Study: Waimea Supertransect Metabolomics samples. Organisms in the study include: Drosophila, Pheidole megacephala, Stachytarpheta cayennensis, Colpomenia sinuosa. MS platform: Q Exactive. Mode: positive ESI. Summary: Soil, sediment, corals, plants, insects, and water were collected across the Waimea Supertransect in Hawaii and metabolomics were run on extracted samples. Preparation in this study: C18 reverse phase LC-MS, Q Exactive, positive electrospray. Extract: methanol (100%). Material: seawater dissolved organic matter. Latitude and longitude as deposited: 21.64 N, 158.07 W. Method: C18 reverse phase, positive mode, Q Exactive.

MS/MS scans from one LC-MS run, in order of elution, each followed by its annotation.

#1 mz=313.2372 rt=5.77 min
79.0549 -> I=3; 81.0706 -> I=11 C6H9+; 83.0862 -> I=4; 93.0704 -> I=6 C7H9+; 95.0861 -> I=16 C7H11+; 97.0653 -> I=3; 97.1016 -> I=2; 99.0809 -> I=100 C6H11O+; 105.0704 -> I=4 C8H9+; 107.0860 -> I=3; 109.1016 -> I=6 C8H13+; 119.0858 -> I=5 C9H11+; 121.1015 -> I=10 C9H13+; 133.1014 -> I=6 C10H13+; 135.1169 -> I=5 C10H15+; 151.1118 -> I=3; 151.1482 -> I=4; 161.1326 -> I=10 C12H17+; 179.1431 -> I=3; 197.1538 -> I=76 C12H21O2+; 215.1642 -> I=11 C12H23O3+ loss of C6H10O; 217.1951 -> I=3; 235.2059 -> I=5 C16H27O+ loss of C2H6O3; 253.2163 -> I=5 C16H29O2+ loss of C2H4O2; 271.2268 -> I=6 C16H31O3+ loss of C2H2O; 277.2163 -> I=34 C18H29O2+ loss of 2 H2O; 295.2270 -> I=9 C18H31O3+ loss of H2O
ID: Ion formula C18H33O4+; adduct and structure open. Estimated probability 1.00.

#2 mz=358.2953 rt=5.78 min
83.0861 -> I=36 C6H11+; 85.0657 -> I=38 C5H9O+; 93.0707 -> I=98 C7H9+; 95.0862 -> I=100 C7H11+; 99.0811 -> I=69 C6H11O+; 105.0706 -> I=30 C8H9+; 107.0857 -> I=30 C8H11+; 109.1019 -> I=32 C8H13+; 115.0312 -> I=30; 121.1018 -> I=42 C9H13+; 149.0601 -> I=65 C9H9O2+; 155.1078 -> I=52 C9H15O2+; 155.1700 -> I=30; 181.8865 -> I=33; 277.2176 -> I=50 C18H29O2+ loss of C2H11NO2; 291.1957 -> I=45; 317.2112 -> I=40
ID: Ion formula C20H40NO4+; adduct and structure open. Estimated probability 0.98.

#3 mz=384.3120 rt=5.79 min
81.0705 -> I=8 C6H9+; 90.9959 -> I=4; 93.0704 -> I=10 C7H9+; 95.0861 -> I=11 C7H11+; 99.0809 -> I=5 C6H11O+; 101.9573 -> I=4; 107.0861 -> I=17 C8H11+; 109.0654 -> I=10 C7H9O+; 109.1013 -> I=7 C8H13+; 121.1010 -> I=7 C9H13+; 125.8297 -> I=4; 133.1018 -> I=5 C10H13+; 149.0970 -> I=8 C10H13O+; 151.1122 -> I=6 C10H15O+; 163.1129 -> I=5 C11H15O+; 165.1281 -> I=9 C11H17O+; 167.1072 -> I=15 C10H15O2+; 173.1327 -> I=8 C13H17+; 191.1436 -> I=5 C13H19O+; 261.2224 -> I=10; 289.2158 -> I=43; 309.2566 -> I=6; 321.2425 -> I=100 C20H33O3+ loss of C2H9NO; 366.3152 -> I=6
ID: Ion C22H42NO4+, likely [M+NH4]+ of C22H38O4; structure open. Estimated probability 0.92.

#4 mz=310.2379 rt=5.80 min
81.0705 -> I=3; 84.0814 -> I=10 C5H10N+; 86.0971 -> I=100 C5H12N+; 112.0761 -> I=18 C6H10NO+; 147.1169 -> I=6 C11H15+; 154.1230 -> I=3; 250.2167 -> I=51 C16H28NO+ loss of C2H4O2; 260.2007 -> I=3; 275.2015 -> I=2; 278.2117 -> I=58 C17H28NO2+ loss of CH4O; 310.2378 -> I=53 C18H32NO3+ precursor
ID: Ion C18H32NO3+, likely [M+H]+ of C18H31NO3; structure open. Estimated probability 0.87.

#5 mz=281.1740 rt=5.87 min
81.0692 -> I=5; 85.0640 -> I=9; 91.0534 -> I=2; 93.0689 -> I=4; 95.0847 -> I=9; 107.0846 -> I=3; 109.1002 -> I=6; 119.0844 -> I=3; 121.1016 -> I=4; 123.1171 -> I=3; 133.1015 -> I=3; 135.1155 -> I=3; 137.0601 -> I=4 C8H9O2+; 137.0962 -> I=9 C9H13O+; 149.0586 -> I=2; 149.1315 -> I=2; 161.0965 -> I=5 C11H13O+; 161.1326 -> I=3; 163.0756 -> I=6 C10H11O2+; 175.1479 -> I=3; 179.1068 -> I=12 C11H15O2+; 193.1590 -> I=7 C13H21O+ loss of C3H4O3; 205.1226 -> I=67 C13H17O2+ loss of C3H8O2; 221.1534 -> I=4; 231.1386 -> I=4; 231.2108 -> I=4; 249.1488 -> I=100 C15H21O3+ loss of CH4O; 267.1594 -> I=35 C15H23O4+ loss of CH2
ID: Ion C16H25O4+, likely [M+H]+ of C16H24O4; structure open. Estimated probability 0.96.
